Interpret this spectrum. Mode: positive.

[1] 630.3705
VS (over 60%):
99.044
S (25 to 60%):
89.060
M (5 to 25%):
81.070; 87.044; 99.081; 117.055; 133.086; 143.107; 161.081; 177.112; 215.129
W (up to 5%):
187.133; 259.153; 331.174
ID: Best formula C28H52O14 as [M+NH4]+; not identified further. It comes off at 7.7 min.
Fragment ions: 81.070: C6H9+; 87.044: C4H7O2+; 89.060: C4H9O2+; 99.044: C5H7O2+; 99.081: C6H11O+; 117.055: C5H9O3+; 143.107: C8H15O2+; 161.081: C7H13O4+; 215.129: C11H19O4+

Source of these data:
Source given for the study: environmental samples
Instrument: Q Exactive
Study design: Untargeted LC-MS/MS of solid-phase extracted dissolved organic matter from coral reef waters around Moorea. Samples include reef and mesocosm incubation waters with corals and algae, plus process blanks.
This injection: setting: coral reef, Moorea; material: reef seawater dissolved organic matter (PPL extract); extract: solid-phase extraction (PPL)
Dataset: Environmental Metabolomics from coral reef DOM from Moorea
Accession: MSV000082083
